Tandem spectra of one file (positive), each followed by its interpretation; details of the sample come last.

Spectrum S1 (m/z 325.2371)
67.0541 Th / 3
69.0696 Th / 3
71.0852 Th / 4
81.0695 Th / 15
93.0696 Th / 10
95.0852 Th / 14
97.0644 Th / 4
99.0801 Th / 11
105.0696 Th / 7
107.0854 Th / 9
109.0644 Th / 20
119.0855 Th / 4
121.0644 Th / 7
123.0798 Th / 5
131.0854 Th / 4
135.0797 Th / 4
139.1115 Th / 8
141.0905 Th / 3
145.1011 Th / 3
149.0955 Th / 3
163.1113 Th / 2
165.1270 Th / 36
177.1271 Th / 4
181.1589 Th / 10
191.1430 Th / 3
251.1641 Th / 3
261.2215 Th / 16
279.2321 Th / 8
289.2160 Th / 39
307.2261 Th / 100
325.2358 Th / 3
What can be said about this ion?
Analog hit: FA 18:2;O | [M+H]+ | delta +27.9949 | +CO. Likely C19H32O4, observed as [M+H]+. The scaffold is a hypothesis. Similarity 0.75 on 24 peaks. Retention 12.3 min.
Peak assignments: 81.0695 C6H9+ | 93.0696 C7H9+ | 95.0852 C7H11+ | 99.0801 C6H11O+ | 105.0696 C8H9+ | 107.0854 C8H11+ | 109.0644 C7H9O+ | 119.0855 C9H11+ | 121.0644 C8H9O+ | 123.0798 C8H11O+ | 131.0854 C10H11+ | 135.0797 C9H11O+ | 139.1115 C9H15O+ | 141.0905 C8H13O2+ | 145.1011 C11H13+ | 149.0955 C10H13O+ | 163.1113 C11H15O+ | 165.1270 C11H17O+ | 177.1271 C12H17O+ | 181.1589 C12H21O+ | 191.1430 C13H19O+ | 251.1641 C15H23O3+ | 261.2215 C18H29O+ | 279.2321 C18H31O2+ | 289.2160 C19H29O2+ | 307.2261 C19H31O3+ | 325.2358 C19H33O4+ precursor

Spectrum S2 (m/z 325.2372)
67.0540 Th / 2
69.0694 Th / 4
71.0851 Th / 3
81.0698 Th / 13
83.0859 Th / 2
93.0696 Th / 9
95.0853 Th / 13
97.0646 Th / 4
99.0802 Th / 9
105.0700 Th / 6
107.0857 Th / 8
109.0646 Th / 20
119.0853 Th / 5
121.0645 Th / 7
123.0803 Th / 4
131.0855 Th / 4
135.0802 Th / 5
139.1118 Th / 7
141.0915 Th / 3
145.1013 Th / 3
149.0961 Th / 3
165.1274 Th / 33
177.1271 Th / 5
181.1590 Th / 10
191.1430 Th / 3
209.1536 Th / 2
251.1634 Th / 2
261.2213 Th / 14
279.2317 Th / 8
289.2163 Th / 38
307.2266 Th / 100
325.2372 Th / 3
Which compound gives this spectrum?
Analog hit: FA 18:2;O | [M+H]+ | delta +27.9949 | +CO. That gives C19H32O4 ([M+H]+). Treat the relationship as a lead only. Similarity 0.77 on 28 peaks. Retention 12.3 min.
Peak assignments: 81.0698 C6H9+ | 83.0859 C6H11+ | 93.0696 C7H9+ | 95.0853 C7H11+ | 99.0802 C6H11O+ | 105.0700 C8H9+ | 107.0857 C8H11+ | 109.0646 C7H9O+ | 119.0853 C9H11+ | 121.0645 C8H9O+ | 123.0803 C8H11O+ | 131.0855 C10H11+ | 135.0802 C9H11O+ | 139.1118 C9H15O+ | 141.0915 C8H13O2+ | 145.1013 C11H13+ | 149.0961 C10H13O+ | 165.1274 C11H17O+ | 177.1271 C12H17O+ | 181.1590 C12H21O+ | 191.1430 C13H19O+ | 209.1536 C13H21O2+ | 251.1634 C15H23O3+ | 261.2213 C18H29O+ | 279.2317 C18H31O2+ | 289.2163 C19H29O2+ | 307.2266 C19H31O3+ | 325.2372 C19H33O4+ precursor

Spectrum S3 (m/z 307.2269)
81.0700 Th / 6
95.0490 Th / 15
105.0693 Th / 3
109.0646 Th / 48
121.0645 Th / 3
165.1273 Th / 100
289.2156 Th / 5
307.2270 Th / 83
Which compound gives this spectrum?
Composition C19H31O3+; not identified further. Confidence 0.99. Retention 12.5 min.
Possible structures for C19H30O3 [M+H]+ (probability): 9-(3-methyl-5-pentylfuran-2-yl)non-8-enoic acid, CCCCCc1cc(C)c(C=CCCCCCCC(=O)O)o1 0.26 | other 0.74
Peak assignments: 81.0700 C6H9+ | 95.0490 C6H7O+ | 109.0646 C7H9O+ | 165.1273 C11H17O+ | 289.2156 C19H29O2+ | 307.2270 C19H31O3+ precursor

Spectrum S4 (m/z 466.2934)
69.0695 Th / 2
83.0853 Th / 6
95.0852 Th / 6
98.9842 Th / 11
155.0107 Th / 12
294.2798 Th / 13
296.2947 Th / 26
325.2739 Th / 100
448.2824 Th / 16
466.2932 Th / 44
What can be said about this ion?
Fragments are those of a lysophosphatidylethanolamine. Mass fits LPE 17:1, C22H44NO7P, as [M+H]+. Retention 12.5 min.
Peak assignments: 83.0853 C6H11+ | 95.0852 C7H11+ | 98.9842 H4O4P+ | 155.0107 C3H8O5P+ | 294.2798 C19H36NO+ | 296.2947 C19H38NO+ | 325.2739 C20H37O3+ | 448.2824 C22H43NO6P+ | 466.2932 C22H45NO7P+ precursor

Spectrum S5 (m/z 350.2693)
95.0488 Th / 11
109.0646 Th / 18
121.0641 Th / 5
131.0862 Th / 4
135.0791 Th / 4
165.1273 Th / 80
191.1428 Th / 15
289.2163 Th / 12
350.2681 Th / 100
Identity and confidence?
Composition C21H36NO3+; not identified further. Confidence 0.99. Retention 12.5 min.
Peak assignments: 95.0488 C6H7O+ | 109.0646 C7H9O+ | 121.0641 C8H9O+ | 131.0862 C10H11+ | 165.1273 C11H17O+ | 191.1428 C13H19O+ | 289.2163 C19H29O2+ | 350.2681 C21H36NO3+ precursor

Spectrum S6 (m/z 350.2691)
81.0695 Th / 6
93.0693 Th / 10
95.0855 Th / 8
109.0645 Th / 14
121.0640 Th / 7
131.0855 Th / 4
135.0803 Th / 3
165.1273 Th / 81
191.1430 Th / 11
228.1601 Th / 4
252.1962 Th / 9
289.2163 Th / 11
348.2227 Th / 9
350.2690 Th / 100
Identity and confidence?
Composition C21H36NO3+; not identified further. Confidence 0.99. Retention 12.6 min.
Peak assignments: 81.0695 C6H9+ | 93.0693 C7H9+ | 95.0855 C7H11+ | 109.0645 C7H9O+ | 121.0640 C8H9O+ | 131.0855 C10H11+ | 135.0803 C9H11O+ | 165.1273 C11H17O+ | 191.1430 C13H19O+ | 228.1601 C12H22NO3+ | 252.1962 C15H26NO2+ | 289.2163 C19H29O2+ | 350.2690 C21H36NO3+ precursor

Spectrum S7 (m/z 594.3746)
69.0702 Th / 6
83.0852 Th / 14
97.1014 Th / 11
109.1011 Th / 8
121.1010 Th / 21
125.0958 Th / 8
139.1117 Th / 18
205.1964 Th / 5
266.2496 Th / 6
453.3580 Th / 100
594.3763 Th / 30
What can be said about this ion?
Composition C29H57NO9P+; not identified further. Confidence 0.92. Retention 12.7 min.
Peak assignments: 69.0702 C5H9+ | 83.0852 C6H11+ | 97.1014 C7H13+ | 109.1011 C8H13+ | 125.0958 C8H13O+ | 139.1117 C9H15O+ | 453.3580 C27H49O5+ | 594.3763 C29H57NO9P+ precursor

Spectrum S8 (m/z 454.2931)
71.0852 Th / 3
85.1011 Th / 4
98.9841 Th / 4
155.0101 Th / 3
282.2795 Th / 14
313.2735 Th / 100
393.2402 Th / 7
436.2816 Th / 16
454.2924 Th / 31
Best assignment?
Fragments are those of a lysophosphatidylethanolamine. Mass fits LPE 16:0, C21H44NO7P, as [M+H]+. Retention 12.7 min.
Peak assignments: 85.1011 C6H13+ | 98.9841 H4O4P+ | 282.2795 C18H36NO+ | 313.2735 C19H37O3+ | 393.2402 C19H38O6P+ | 436.2816 C21H43NO6P+ | 454.2924 C21H45NO7P+ precursor

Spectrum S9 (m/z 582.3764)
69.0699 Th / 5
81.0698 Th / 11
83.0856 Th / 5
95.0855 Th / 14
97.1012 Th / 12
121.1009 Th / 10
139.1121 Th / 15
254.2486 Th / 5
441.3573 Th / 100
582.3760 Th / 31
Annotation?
Composition C28H57NO9P+; not identified further. Class: Glycerophospholipids. Confidence 0.91. Retention 12.7 min.
Peak assignments: 69.0699 C5H9+ | 81.0698 C6H9+ | 83.0856 C6H11+ | 95.0855 C7H11+ | 97.1012 C7H13+ | 139.1121 C9H15O+ | 254.2486 C16H32NO+ | 441.3573 C26H49O5+ | 582.3760 C28H57NO9P+ precursor

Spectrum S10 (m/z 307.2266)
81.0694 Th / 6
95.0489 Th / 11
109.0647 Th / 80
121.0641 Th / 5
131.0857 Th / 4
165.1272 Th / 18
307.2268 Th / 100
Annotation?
C19H31O3+; most likely C19H30O3 as [M+H]+. No structure assigned. Confidence 0.74. Retention 12.7 min.
Possible structures for C19H30O3 [M+H]+ (probability): 9-(3-methyl-5-pentylfuran-2-yl)non-8-enoic acid, CCCCCc1cc(C)c(C=CCCCCCCC(=O)O)o1 0.20 | other 0.80
Peak assignments: 81.0694 C6H9+ | 95.0489 C6H7O+ | 109.0647 C7H9O+ | 121.0641 C8H9O+ | 131.0857 C10H11+ | 165.1272 C11H17O+ | 307.2268 C19H31O3+ precursor

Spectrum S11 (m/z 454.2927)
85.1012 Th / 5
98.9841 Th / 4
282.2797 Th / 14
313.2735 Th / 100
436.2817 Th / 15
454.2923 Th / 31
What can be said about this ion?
[M+H]+ of LPE 16:0, C21H44NO7P (rule-based lipid annotation). Branching and the place of the chain on the backbone are not determined. Retention 12.7 min.
Peak assignments: 85.1012 C6H13+ | 282.2797 C18H36NO+ | 313.2735 C19H37O3+ | 436.2817 C21H43NO6P+ | 454.2923 C21H45NO7P+ precursor

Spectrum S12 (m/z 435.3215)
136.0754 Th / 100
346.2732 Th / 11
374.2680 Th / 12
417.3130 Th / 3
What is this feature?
C25H43N2O4+; most likely C25H42N2O4 as [M+H]+. No structure assigned. Class: Carboxylic acids and derivatives. Confidence 0.99. Retention 12.8 min.
Possible structures for C25H42N2O4 [M+H]+ (probability): CCCCCCCCCCCCCC(=O)NC(Cc1ccc(O)cc1)C(=O)NCCO (in silico) 0.14 | other 0.86
Peak assignments: 136.0754 C8H10NO+ | 346.2732 C22H36NO2+ | 374.2680 C23H36NO3+

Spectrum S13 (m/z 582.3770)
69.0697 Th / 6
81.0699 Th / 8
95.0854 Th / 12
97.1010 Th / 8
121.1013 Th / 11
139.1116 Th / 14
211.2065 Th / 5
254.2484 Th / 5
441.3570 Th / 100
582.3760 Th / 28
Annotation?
Composition C28H57NO9P+; not identified further. Confidence 0.91. Retention 12.9 min.
Peak assignments: 69.0697 C5H9+ | 81.0699 C6H9+ | 95.0854 C7H11+ | 97.1010 C7H13+ | 139.1116 C9H15O+ | 211.2065 C14H27O+ | 254.2484 C16H32NO+ | 441.3570 C26H49O5+ | 582.3760 C28H57NO9P+ precursor

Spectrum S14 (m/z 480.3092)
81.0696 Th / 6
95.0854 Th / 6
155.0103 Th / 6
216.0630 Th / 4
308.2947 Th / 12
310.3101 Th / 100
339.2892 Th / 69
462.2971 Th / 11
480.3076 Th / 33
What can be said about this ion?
[M+H]+ of LPE 18:1, C23H46NO7P (rule-based lipid annotation). Retention 12.9 min.
Peak assignments: 81.0696 C6H9+ | 95.0854 C7H11+ | 155.0103 C3H8O5P+ | 216.0630 C5H15NO6P+ | 308.2947 C20H38NO+ | 310.3101 C20H40NO+ | 339.2892 C21H39O3+ | 462.2971 C23H45NO6P+ | 480.3076 C23H47NO7P+ precursor

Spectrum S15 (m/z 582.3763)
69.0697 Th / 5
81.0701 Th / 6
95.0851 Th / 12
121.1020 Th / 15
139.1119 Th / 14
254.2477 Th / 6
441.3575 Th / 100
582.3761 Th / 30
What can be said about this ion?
Composition C28H57NO9P+; not identified further. Class: Glycerophospholipids. Confidence 0.91. Retention 13.0 min.
Peak assignments: 69.0697 C5H9+ | 81.0701 C6H9+ | 95.0851 C7H11+ | 139.1119 C9H15O+ | 254.2477 C16H32NO+ | 441.3575 C26H49O5+ | 582.3761 C28H57NO9P+ precursor

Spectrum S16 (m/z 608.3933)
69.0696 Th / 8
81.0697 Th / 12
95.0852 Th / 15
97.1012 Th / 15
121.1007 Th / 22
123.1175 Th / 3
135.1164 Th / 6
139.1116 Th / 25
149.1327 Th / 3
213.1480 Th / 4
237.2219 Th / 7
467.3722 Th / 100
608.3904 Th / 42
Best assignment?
Composition C30H59NO9P+; not identified further. Confidence 0.95. Retention 13.1 min.
Peak assignments: 69.0696 C5H9+ | 81.0697 C6H9+ | 95.0852 C7H11+ | 97.1012 C7H13+ | 139.1116 C9H15O+ | 213.1480 C12H21O3+ | 237.2219 C16H29O+ | 467.3722 C28H51O5+ | 608.3904 C30H59NO9P+ precursor

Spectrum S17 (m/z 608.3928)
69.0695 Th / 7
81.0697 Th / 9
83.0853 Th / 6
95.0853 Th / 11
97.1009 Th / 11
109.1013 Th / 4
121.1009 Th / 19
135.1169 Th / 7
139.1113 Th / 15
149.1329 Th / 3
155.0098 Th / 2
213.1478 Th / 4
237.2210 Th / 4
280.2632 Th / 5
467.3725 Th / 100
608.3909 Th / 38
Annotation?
Composition C30H59NO9P+; not identified further. Class: Glycerophospholipids. Confidence 0.95. Retention 13.1 min.
Peak assignments: 69.0695 C5H9+ | 81.0697 C6H9+ | 83.0853 C6H11+ | 95.0853 C7H11+ | 97.1009 C7H13+ | 139.1113 C9H15O+ | 213.1478 C12H21O3+ | 237.2210 C16H29O+ | 280.2632 C18H34NO+ | 467.3725 C28H51O5+ | 608.3909 C30H59NO9P+ precursor

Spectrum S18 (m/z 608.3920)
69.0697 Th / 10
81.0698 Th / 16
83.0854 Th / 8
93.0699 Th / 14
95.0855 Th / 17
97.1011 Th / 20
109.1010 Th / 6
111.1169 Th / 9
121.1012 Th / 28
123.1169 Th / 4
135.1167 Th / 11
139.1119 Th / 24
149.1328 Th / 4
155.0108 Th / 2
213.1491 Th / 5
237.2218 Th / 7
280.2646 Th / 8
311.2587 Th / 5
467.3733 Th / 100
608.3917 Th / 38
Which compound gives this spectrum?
Composition C30H59NO9P+; not identified further. Class: Glycerophospholipids. Confidence 0.95. Retention 13.1 min.
Peak assignments: 69.0697 C5H9+ | 81.0698 C6H9+ | 83.0854 C6H11+ | 93.0699 C7H9+ | 95.0855 C7H11+ | 97.1011 C7H13+ | 109.1010 C8H13+ | 111.1169 C8H15+ | 123.1169 C9H15+ | 139.1119 C9H15O+ | 149.1328 C11H17+ | 213.1491 C12H21O3+ | 237.2218 C16H29O+ | 280.2646 C18H34NO+ | 311.2587 C19H35O3+ | 467.3733 C28H51O5+ | 608.3917 C30H59NO9P+ precursor

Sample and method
Sample origin: Alteromonas
Acquired on: impact II
Preparation in this study: Cultures on agar or in broth extracted with 2:2:1 MeOH:EtOAc:H2O, wet or lyophilized; LC-MS/MS on a Bruker impact II QTOF.
Medium: agar
Extract: Lyophilized
Strain: Cnat-3-28
Data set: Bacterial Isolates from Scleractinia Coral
